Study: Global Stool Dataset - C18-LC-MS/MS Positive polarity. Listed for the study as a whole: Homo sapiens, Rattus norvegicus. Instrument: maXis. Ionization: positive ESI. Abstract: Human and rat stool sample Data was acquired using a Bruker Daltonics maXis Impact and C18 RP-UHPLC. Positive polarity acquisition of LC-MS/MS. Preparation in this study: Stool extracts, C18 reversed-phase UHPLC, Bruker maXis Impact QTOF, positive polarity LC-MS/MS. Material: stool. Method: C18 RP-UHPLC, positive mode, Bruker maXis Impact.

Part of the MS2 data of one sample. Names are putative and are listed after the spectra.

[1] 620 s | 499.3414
LARGE [above 50% of base peak]: [499.3410 [C29H48NaO5+ (precursor)]]
MEDIUM [15-50%]: [335.2563 [C19H36NaO3+] 481.3309 [C29H46NaO4+ (loss of H2O)]]
SMALL [below 15%]: [99.8756 104.0481 107.0853 139.0224 148.1218 160.0743 161.1350 165.0902 166.0955 186.0618 187.0726 [C10H12NaO2+] 187.1014 188.0749 191.1872 192.1879 195.1003 205.1529 221.1379 223.1689 256.1529 317.1942 317.2452 [C19H34NaO2+] 318.2511 329.1585 336.2590 337.2564 480.3176 480.8395 482.3320 482.4119 483.3354 497.0772 497.3421]
[2] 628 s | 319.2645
LARGE [above 50% of base peak]: [113.0603 [C6H9O2+]]
MEDIUM [15-50%]: [95.0498 [C6H7O+]]
SMALL [below 15%]: [91.0547 [C7H7+] 95.0863 [C7H11+] 96.0518 105.0707 [C8H9+] 107.0863 [C8H11+] 109.0646 109.1012 [C8H13+] 114.0636 117.0706 [C9H9+] 119.0862 [C9H11+] 120.0910 121.1020 [C9H13+] 127.0764 129.0708 131.0853 [C10H11+] 133.1018 [C10H13+] 135.0815 135.1161 [C10H15+] 139.0750 143.0863 [C11H11+] 145.1024 [C11H13+] 147.1177 [C11H15+] 149.1311 153.0907 [C9H13O2+] 157.1000 159.1170 [C12H15+] 161.1336 165.0915 [C10H13O2+] 171.1167 [C13H15+] 173.1320 175.1496 187.1471 223.1659 243.2103]
[3] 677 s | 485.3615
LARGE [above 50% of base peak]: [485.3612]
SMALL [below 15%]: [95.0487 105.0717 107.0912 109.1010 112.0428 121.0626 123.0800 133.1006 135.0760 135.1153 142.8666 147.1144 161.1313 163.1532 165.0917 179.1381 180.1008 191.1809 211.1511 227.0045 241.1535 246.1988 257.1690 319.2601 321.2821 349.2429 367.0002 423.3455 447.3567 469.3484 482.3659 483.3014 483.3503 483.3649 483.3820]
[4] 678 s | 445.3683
LARGE [above 50% of base peak]: [165.0912 [C10H13O2+]]
MEDIUM [15-50%]: [166.0944 177.0908 [C11H13O2+]]
SMALL [below 15%]: [107.0845 109.1023 121.1051 122.0752 136.0753 137.0954 [C9H13O+] 137.1297 149.0939 151.0773 162.0694 163.1183 165.0562 167.0922 175.1060 182.0775 189.0905 [C12H13O2+] 189.1648 191.1030 193.0828 198.1752 203.1071 [C13H15O2+] 204.1115 205.1226 217.1253 221.1164 [C13H17O3+] 222.1758 229.1900 231.1364 287.2685 382.2230 427.3616 443.3374]
[5] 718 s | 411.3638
LARGE [above 50% of base peak]: [95.0868 [C7H11+] 105.0697 [C8H9+] 107.0860 [C8H11+] 109.1016 [C8H13+] 119.0851 [C9H11+] 121.1016 [C9H13+] 123.1173 [C9H15+] 133.1004 [C10H13+] 135.1175 [C10H15+] 145.1002 147.1169 [C11H15+] 149.1323 [C11H17+] 161.1324 [C12H17+] 163.1475 [C12H19+] 175.1471 177.1632 [C13H21+] 187.1479 [C14H19+] 189.1630 [C14H21+] 191.1790 [C14H23+] 203.1808 [C15H23+] 215.1797 [C16H23+] 393.3536 [C29H45+ (loss of H2O)]]
MEDIUM [15-50%]: [137.1301 159.1166 [C12H15+] 173.1339 [C13H17+] 176.1505 193.1591 [C13H21O+] 201.1631 [C15H21+] 204.1795 217.1963 [C16H25+] 229.1980 243.2152 244.2123 257.2299 273.2583 [C20H33+] 411.3629 [C29H47O+ (precursor)]]
[6] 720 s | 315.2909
LARGE [above 50% of base peak]: [107.0865 [C8H11+] 121.1000 135.1172 [C10H15+] 149.1323 [C11H17+] 247.2416 [C18H31+ (loss of CH8O3)]]
MEDIUM [15-50%]: [95.0860 [C7H11+] 97.0649 [C6H9O+] 97.1027 108.0909 111.0812 [C7H11O+] 125.0961 [C8H13O+] 137.1358 139.1120 [C9H15O+] 153.1268 [C10H17O+] 163.1483 [C12H19+] 177.1631 181.1572 191.1806 195.1726 205.1969 256.0770 265.2510]
SMALL [below 15%]: [93.0699 [C7H9+] 109.1023 [C8H13+] 115.0731 119.0871 136.1203 139.1439 150.1339 151.1492 [C11H19+] 154.1354 155.9943 167.1412 209.1903 223.1996 248.2448]
[7] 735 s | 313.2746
LARGE [above 50% of base peak]: [141.1274 [C9H17O+]]
MEDIUM [15-50%]: [95.0853 [C7H11+] 107.0854 [C8H11+] 109.1021 [C8H13+] 119.0878 121.1031 123.1172 [C9H15+] 133.1005 [C10H13+] 137.1333 [C10H17+] 147.1161 151.1471 161.1312 163.1469 169.1581 [C11H21O+] 183.1732 235.2438 [C17H31+ (loss of C2H6O3)] 245.2260 [C18H29+ (loss of CH8O3)] 253.2509 263.2395]
SMALL [below 15%]: [91.0565 93.0716 97.0643 [C6H9O+] 97.1033 105.0717 111.1139 135.1151 149.1325 [C11H17+] 162.1356 170.1651 175.1477 179.1422 179.1777 246.2310 264.2419 281.2401 299.2643]
[8] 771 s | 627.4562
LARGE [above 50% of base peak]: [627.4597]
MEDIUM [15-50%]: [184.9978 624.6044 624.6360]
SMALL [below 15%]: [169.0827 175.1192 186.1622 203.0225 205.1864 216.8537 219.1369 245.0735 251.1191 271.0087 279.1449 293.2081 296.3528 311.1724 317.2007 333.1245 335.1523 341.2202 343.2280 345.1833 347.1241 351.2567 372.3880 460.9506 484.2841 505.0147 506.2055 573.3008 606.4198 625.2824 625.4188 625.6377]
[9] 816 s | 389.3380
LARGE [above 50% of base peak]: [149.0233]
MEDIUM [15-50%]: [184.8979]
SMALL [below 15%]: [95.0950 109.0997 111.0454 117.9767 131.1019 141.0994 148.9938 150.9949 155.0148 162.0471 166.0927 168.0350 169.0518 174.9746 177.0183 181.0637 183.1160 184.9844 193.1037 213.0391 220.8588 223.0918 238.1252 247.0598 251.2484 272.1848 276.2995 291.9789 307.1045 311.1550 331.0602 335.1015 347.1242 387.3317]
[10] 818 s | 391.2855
LARGE [above 50% of base peak]: [149.0237 [C8H5O3+]]
MEDIUM [15-50%]: [389.2512 389.3265]
SMALL [below 15%]: [102.9540 109.0291 [C6H5O2+] 119.0868 [C9H11+] 144.0948 150.0214 150.9362 167.0378 169.0491 [C8H9O4+] 175.0087 191.0265 197.0570 205.1266 209.0741 211.1487 [C16H19+] 219.1664 227.0669 247.1722 271.1724 281.1744 [C16H25O4+] 284.8024 290.1171 302.0742 303.2277 331.0673 331.1107 332.1524 333.3244 344.0829 345.2232 347.1241 349.2494 353.2018 389.2961]

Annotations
1 (499.3414): Ion C29H48NaO5+, likely [M+Na]+ of C29H48O5; structure open. (p = 0.97).
Structure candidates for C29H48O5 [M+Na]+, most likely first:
  CC1=C(C)C(=O)C(CCC(C)(O)CCCC(C)CCCC(C)CCCC(C)C(=O)O)=C(C)C1=O 0.20
  Cc1c(C)c2c(c(C)c1O)CCC(C)(CCCC(C)CCCC(C)(O)CCCC(C)C(=O)O)O2 (in silico) 0.14
  none of these 0.66
2 (319.2645): Composition C21H35O2+; not identified further. (p = 0.98)
3 (485.3615): Not annotated.
4 (445.3683): Composition C29H49O3+; not identified further.
Structure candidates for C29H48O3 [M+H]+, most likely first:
  Cc1c(C)c2c(c(C)c1O)CC(=O)C(C)(CCCC(C)CCCC(C)CCCC(C)C)O2 0.21
  Cc1c(C)c2c(c(C)c1O)CCC(C=O)(CCCC(C)CCCC(C)CCCC(C)C)O2 (in silico) 0.03
  none of these 0.76
5 (411.3638): Composition C29H47O+; not identified further.
6 (315.2909): Ion C19H39O3+, likely [M+H]+ of C19H38O3; structure open.
7 (313.2746): Ion C19H37O3+, likely [M+H]+ of C19H36O3; structure open.
Structure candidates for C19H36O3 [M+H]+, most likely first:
  Methyl 10-oxooctadecanoate, CCCCCCCCC(=O)CCCCCCCCC(=O)OC 0.10
  none of these 0.90
8 (627.4562): Unknown.
9 (389.3380): Not annotated.
10 (391.2855): Composition C24H39O4+; not identified further.
